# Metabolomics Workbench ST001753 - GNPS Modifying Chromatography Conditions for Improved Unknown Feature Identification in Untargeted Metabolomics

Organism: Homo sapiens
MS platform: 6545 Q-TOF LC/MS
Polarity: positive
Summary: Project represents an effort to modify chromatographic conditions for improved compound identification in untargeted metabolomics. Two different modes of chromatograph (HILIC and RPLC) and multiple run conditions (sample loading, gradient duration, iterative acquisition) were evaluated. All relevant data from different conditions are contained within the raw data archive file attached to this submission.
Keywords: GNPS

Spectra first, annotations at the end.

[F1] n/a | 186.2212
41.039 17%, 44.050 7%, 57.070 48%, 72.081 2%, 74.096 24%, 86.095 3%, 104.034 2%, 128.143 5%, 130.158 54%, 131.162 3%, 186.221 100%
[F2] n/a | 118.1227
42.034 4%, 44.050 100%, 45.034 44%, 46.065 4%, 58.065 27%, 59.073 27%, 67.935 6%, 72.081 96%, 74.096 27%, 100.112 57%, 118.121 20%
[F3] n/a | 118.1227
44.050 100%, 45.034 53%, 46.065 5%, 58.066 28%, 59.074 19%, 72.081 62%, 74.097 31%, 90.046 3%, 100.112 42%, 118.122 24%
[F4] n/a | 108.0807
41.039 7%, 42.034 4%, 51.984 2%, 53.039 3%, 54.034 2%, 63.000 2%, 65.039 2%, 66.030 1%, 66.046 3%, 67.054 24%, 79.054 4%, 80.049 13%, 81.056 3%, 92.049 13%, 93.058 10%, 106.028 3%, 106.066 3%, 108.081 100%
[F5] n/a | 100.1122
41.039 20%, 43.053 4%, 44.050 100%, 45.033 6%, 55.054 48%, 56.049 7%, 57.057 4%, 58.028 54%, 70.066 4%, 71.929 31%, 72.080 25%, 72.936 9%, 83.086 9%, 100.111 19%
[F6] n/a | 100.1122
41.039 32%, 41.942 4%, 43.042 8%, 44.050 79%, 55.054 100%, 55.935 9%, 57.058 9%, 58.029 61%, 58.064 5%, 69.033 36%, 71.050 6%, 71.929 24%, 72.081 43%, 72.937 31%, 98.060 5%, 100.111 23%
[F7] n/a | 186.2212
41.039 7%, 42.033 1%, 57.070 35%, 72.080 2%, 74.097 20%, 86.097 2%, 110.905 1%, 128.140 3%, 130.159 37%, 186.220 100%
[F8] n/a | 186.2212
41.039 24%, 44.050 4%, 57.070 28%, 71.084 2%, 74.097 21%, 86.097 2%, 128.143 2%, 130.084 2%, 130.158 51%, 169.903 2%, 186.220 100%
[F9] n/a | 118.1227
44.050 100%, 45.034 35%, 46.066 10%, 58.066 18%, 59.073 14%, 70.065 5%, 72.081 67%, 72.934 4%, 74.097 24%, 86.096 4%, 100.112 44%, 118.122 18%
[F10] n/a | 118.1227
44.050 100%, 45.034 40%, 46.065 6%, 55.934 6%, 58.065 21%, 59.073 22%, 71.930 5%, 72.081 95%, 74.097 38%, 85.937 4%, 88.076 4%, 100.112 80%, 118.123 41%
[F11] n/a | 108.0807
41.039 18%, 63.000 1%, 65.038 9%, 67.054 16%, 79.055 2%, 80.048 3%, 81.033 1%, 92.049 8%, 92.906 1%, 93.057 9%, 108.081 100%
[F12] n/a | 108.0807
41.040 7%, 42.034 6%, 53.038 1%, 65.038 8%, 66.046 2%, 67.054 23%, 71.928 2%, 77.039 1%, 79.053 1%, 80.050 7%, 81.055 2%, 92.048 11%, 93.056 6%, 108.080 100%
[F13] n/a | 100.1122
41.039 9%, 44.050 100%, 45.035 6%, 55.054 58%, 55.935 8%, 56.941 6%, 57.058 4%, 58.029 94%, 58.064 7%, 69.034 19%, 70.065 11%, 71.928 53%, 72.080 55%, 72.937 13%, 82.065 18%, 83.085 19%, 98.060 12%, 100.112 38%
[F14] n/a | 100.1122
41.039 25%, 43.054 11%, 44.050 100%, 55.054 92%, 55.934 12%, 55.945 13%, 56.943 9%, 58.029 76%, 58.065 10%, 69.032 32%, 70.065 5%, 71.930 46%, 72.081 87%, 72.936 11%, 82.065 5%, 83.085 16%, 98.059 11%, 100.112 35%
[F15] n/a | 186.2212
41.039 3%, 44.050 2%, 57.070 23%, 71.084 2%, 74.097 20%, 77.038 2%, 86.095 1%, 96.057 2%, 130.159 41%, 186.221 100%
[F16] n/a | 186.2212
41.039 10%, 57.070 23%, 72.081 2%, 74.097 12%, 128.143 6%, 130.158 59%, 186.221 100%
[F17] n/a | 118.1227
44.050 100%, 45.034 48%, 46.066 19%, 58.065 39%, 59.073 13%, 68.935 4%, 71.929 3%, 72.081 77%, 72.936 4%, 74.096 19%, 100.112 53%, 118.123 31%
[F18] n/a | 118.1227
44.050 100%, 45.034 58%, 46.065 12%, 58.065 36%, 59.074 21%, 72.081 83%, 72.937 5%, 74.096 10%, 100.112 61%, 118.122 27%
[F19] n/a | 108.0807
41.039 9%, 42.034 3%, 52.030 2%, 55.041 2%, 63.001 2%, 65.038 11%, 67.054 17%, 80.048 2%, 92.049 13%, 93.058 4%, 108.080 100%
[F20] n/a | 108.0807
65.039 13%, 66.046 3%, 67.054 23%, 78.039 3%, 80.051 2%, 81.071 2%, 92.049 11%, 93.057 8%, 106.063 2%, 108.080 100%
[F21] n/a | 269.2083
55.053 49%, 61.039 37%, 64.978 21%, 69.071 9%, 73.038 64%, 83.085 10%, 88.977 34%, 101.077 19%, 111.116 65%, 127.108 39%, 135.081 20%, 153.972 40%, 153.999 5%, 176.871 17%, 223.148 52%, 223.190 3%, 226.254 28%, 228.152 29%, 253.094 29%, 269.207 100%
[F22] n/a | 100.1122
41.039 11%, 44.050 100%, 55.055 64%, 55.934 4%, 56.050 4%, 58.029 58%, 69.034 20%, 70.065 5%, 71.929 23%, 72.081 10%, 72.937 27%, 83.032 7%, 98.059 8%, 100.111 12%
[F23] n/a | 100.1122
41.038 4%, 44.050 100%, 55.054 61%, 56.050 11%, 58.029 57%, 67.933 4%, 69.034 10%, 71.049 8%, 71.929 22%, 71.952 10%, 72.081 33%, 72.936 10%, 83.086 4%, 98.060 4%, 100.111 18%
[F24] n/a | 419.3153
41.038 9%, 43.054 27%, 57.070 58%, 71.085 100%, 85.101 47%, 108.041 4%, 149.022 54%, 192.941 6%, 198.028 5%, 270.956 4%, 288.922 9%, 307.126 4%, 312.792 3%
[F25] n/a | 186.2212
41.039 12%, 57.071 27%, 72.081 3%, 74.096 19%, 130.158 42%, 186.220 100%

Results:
F1 (186.2212): The ion is C12H28N+.
Assigned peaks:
41.039 C3H5+
44.050 C2H6N+
57.070 C4H9+
74.096 C4H12N+
128.143 C8H18N+ (C4H10 lost)
130.158 C8H20N+ (C4H8 lost)
186.221 C12H28N+ precursor
F2 (118.1227): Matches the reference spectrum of N,N-Diethylethanolamine. Formula C6H15NO, ion [M+H]+, structure OCCN(CC)CC.
Assigned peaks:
44.050 C2H6N+ (C4H10O lost)
45.034 C2H5O+ (C4H11N lost)
46.065 C2H8N+ (C4H8O lost)
58.065 C3H8N+ (C3H8O lost)
72.081 C4H10N+ (C2H6O lost)
74.096 C4H12N+ (C2H4O lost)
100.112 C6H14N+ (H2O lost)
118.121 C6H16NO+ precursor
F3 (118.1227): [M+H]+ of N,N-Diethylethanolamine (C6H15NO); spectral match. CCN(CC)CCO.
Assigned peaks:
44.050 C2H6N+ (C4H10O lost)
45.034 C2H5O+ (C4H11N lost)
46.065 C2H8N+ (C4H8O lost)
58.066 C3H8N+ (C3H8O lost)
72.081 C4H10N+ (C2H6O lost)
74.097 C4H12N+ (C2H4O lost)
100.112 C6H14N+ (H2O lost)
118.122 C6H16NO+ precursor
F4 (108.0807): C7H9N, [M+H]+: 2,6-Dimethylpyridine or an isomer (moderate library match). c1ccc(C)nc1C.
Assigned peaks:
41.039 C3H5+ (C4H5N lost)
42.034 C2H4N+ (C5H6 lost)
65.039 C5H5+ (C2H5N lost)
67.054 C5H7+ (C2H3N lost)
79.054 C6H7+ (CH3N lost)
80.049 C5H6N+ (C2H4 lost)
92.049 C6H6N+ (CH4 lost)
93.058 C6H7N+•
108.081 C7H10N+ precursor
F5 (100.1122): C6H14N+; most likely C6H13N as [M+H]+. No structure assigned.
Structure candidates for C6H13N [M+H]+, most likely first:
CC1CCCCN1 0.13
Cyclohexylamine, NC1CCCCC1 0.06
2,5-dimethylpyrrolidine, CC1CCC(C)N1 0.03
something else 0.78
Assigned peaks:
41.039 C3H5+ (C3H9N lost)
44.050 C2H6N+ (C4H8 lost)
55.054 C4H7+ (C2H7N lost)
56.049 C3H6N+ (C3H8 lost)
72.080 C4H10N+ (C2H4 lost)
83.086 C6H11+ (NH3 lost)
100.111 C6H14N+ precursor
F6 (100.1122): C6H14N+; most likely C6H13N as [M+H]+. No structure assigned.
Structure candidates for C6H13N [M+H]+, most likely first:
CC1CCCCN1 0.13
Cyclohexylamine, NC1CCCCC1 0.06
2,5-dimethylpyrrolidine, CC1CCC(C)N1 0.03
something else 0.78
Assigned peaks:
41.039 C3H5+ (C3H9N lost)
44.050 C2H6N+ (C4H8 lost)
55.054 C4H7+ (C2H7N lost)
72.081 C4H10N+ (C2H4 lost)
100.111 C6H14N+ precursor
F7 (186.2212): The ion is C12H28N+.
Assigned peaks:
41.039 C3H5+
57.070 C4H9+
72.080 C4H10N+
74.097 C4H12N+
86.097 C5H12N+
130.159 C8H20N+ (C4H8 lost)
186.220 C12H28N+ precursor
F8 (186.2212): The ion is C12H28N+. Likely class: Organonitrogen compounds.
Assigned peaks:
41.039 C3H5+
44.050 C2H6N+
57.070 C4H9+
74.097 C4H12N+
86.097 C5H12N+
128.143 C8H18N+ (C4H10 lost)
130.158 C8H20N+ (C4H8 lost)
186.220 C12H28N+ precursor
F9 (118.1227): Neutral formula C6H15NO ([M+H]+); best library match N,N-Diethylethanolamine, SMILES CCN(CC)CCO.
Assigned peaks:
44.050 C2H6N+ (C4H10O lost)
45.034 C2H5O+ (C4H11N lost)
46.066 C2H8N+ (C4H8O lost)
58.066 C3H8N+ (C3H8O lost)
70.065 C4H8N+ (C2H8O lost)
72.081 C4H10N+ (C2H6O lost)
74.097 C4H12N+ (C2H4O lost)
100.112 C6H14N+ (H2O lost)
118.122 C6H16NO+ precursor
F10 (118.1227): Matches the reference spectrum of N,N-Diethylethanolamine. Formula C6H15NO, ion [M+H]+, structure CCN(CC)CCO.
Assigned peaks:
44.050 C2H6N+ (C4H10O lost)
45.034 C2H5O+ (C4H11N lost)
46.065 C2H8N+ (C4H8O lost)
58.065 C3H8N+ (C3H8O lost)
72.081 C4H10N+ (C2H6O lost)
74.097 C4H12N+ (C2H4O lost)
100.112 C6H14N+ (H2O lost)
118.123 C6H16NO+ precursor
F11 (108.0807): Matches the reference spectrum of 2,6-Dimethylpyridine. Formula C7H9N, ion [M+H]+, structure Cc1cccc(C)n1.
Assigned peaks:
41.039 C3H5+ (C4H5N lost)
65.038 C5H5+ (C2H5N lost)
67.054 C5H7+ (C2H3N lost)
79.055 C6H7+ (CH3N lost)
92.049 C6H6N+ (CH4 lost)
93.057 C6H7N+•
108.081 C7H10N+ precursor
F12 (108.0807): [M+H]+, C7H9N, Cc1cccc(C)n1, 2,6-Dimethylpyridine [level 2] No standard was run, so an isomer is possible.
Assigned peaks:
42.034 C2H4N+ (C5H6 lost)
65.038 C5H5+ (C2H5N lost)
67.054 C5H7+ (C2H3N lost)
79.053 C6H7+ (CH3N lost)
80.050 C5H6N+ (C2H4 lost)
108.080 C7H10N+ precursor
F13 (100.1122): C6H14N+; most likely C6H13N as [M+H]+. No structure assigned.
Structure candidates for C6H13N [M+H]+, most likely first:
CC1CCCCN1 0.13
Cyclohexylamine, NC1CCCCC1 0.06
2,5-dimethylpyrrolidine, CC1CCC(C)N1 0.03
something else 0.78
Assigned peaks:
41.039 C3H5+ (C3H9N lost)
44.050 C2H6N+ (C4H8 lost)
55.054 C4H7+ (C2H7N lost)
70.065 C4H8N+ (C2H6 lost)
72.080 C4H10N+ (C2H4 lost)
83.085 C6H11+ (NH3 lost)
100.112 C6H14N+ precursor
F14 (100.1122): C6H14N+; most likely C6H13N as [M+H]+. No structure assigned.
Structure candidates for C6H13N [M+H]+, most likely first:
CC1CCCCN1 0.13
Cyclohexylamine, NC1CCCCC1 0.06
2,5-dimethylpyrrolidine, CC1CCC(C)N1 0.03
something else 0.78
Assigned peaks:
41.039 C3H5+ (C3H9N lost)
43.054 C3H7+ (C3H7N lost)
44.050 C2H6N+ (C4H8 lost)
55.054 C4H7+ (C2H7N lost)
58.065 C3H8N+ (C3H6 lost)
70.065 C4H8N+ (C2H6 lost)
72.081 C4H10N+ (C2H4 lost)
83.085 C6H11+ (NH3 lost)
100.112 C6H14N+ precursor
F15 (186.2212): The ion is C12H28N+.
Assigned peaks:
41.039 C3H5+
57.070 C4H9+
74.097 C4H12N+
130.159 C8H20N+ (C4H8 lost)
186.221 C12H28N+ precursor
F16 (186.2212): Putatively Tributylamine (C12H27N, [M+H]+): CCCCN(CCCC)CCCC.
Assigned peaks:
57.070 C4H9+
72.081 C4H10N+
74.097 C4H12N+
128.143 C8H18N+ (C4H10 lost)
130.158 C8H20N+ (C4H8 lost)
186.221 C12H28N+ precursor
F17 (118.1227): [M+H]+ of N,N-Diethylethanolamine (C6H15NO); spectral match. CCN(CC)CCO.
Assigned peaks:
44.050 C2H6N+ (C4H10O lost)
45.034 C2H5O+ (C4H11N lost)
46.066 C2H8N+ (C4H8O lost)
58.065 C3H8N+ (C3H8O lost)
72.081 C4H10N+ (C2H6O lost)
74.096 C4H12N+ (C2H4O lost)
100.112 C6H14N+ (H2O lost)
118.123 C6H16NO+ precursor
F18 (118.1227): N,N-Diethylethanolamine, C6H15NO, [M+H]+, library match (level 2). SMILES CCN(CC)CCO.
Assigned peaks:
44.050 C2H6N+ (C4H10O lost)
45.034 C2H5O+ (C4H11N lost)
46.065 C2H8N+ (C4H8O lost)
58.065 C3H8N+ (C3H8O lost)
72.081 C4H10N+ (C2H6O lost)
74.096 C4H12N+ (C2H4O lost)
100.112 C6H14N+ (H2O lost)
118.122 C6H16NO+ precursor
F19 (108.0807): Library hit: 2,6-Dimethylpyridine; C7H9N; [M+H]+; c1ccc(C)nc1C.
Assigned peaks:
41.039 C3H5+ (C4H5N lost)
42.034 C2H4N+ (C5H6 lost)
65.038 C5H5+ (C2H5N lost)
67.054 C5H7+ (C2H3N lost)
80.048 C5H6N+ (C2H4 lost)
92.049 C6H6N+ (CH4 lost)
93.058 C6H7N+•
108.080 C7H10N+ precursor
F20 (108.0807): The ion is C7H10N+.
Assigned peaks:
65.039 C5H5+ (C2H5N lost)
67.054 C5H7+ (C2H3N lost)
92.049 C6H6N+ (CH4 lost)
93.057 C6H7N+•
108.080 C7H10N+ precursor
F21 (269.2083): Unknown.
F22 (100.1122): C6H14N+; most likely C6H13N as [M+H]+. No structure assigned.
Structure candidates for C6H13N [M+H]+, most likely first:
CC1CCCCN1 0.13
Cyclohexylamine, NC1CCCCC1 0.06
2,5-dimethylpyrrolidine, CC1CCC(C)N1 0.03
something else 0.78
Assigned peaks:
41.039 C3H5+ (C3H9N lost)
44.050 C2H6N+ (C4H8 lost)
55.055 C4H7+ (C2H7N lost)
70.065 C4H8N+ (C2H6 lost)
72.081 C4H10N+ (C2H4 lost)
100.111 C6H14N+ precursor
F23 (100.1122): C6H14N+; most likely C6H13N as [M+H]+. No structure assigned.
Structure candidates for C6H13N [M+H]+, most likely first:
CC1CCCCN1 0.13
Cyclohexylamine, NC1CCCCC1 0.06
2,5-dimethylpyrrolidine, CC1CCC(C)N1 0.03
something else 0.78
Assigned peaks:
41.038 C3H5+ (C3H9N lost)
44.050 C2H6N+ (C4H8 lost)
55.054 C4H7+ (C2H7N lost)
56.050 C3H6N+ (C3H8 lost)
72.081 C4H10N+ (C2H4 lost)
100.111 C6H14N+ precursor
F24 (419.3153): Putatively Bis(3,5,5-trimethylhexyl) phthalate (C26H42O4, [M+H]+): CC(CCOC(=O)c1ccccc1C(=O)OCCC(C)CC(C)(C)C)CC(C)(C)C Could also be Maxacalcitol (C=C1C(=CC=C2CCCC3(C)C2CCC3C(C)OCCC(C)(C)O)CC(O)CC1O).
Assigned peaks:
43.054 C3H7+
57.070 C4H9+
71.085 C5H11+
85.101 C6H13+
F25 (186.2212): The ion is C12H28N+.
Assigned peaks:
41.039 C3H5+
57.071 C4H9+
72.081 C4H10N+
74.096 C4H12N+
130.158 C8H20N+ (C4H8 lost)
186.220 C12H28N+ precursor
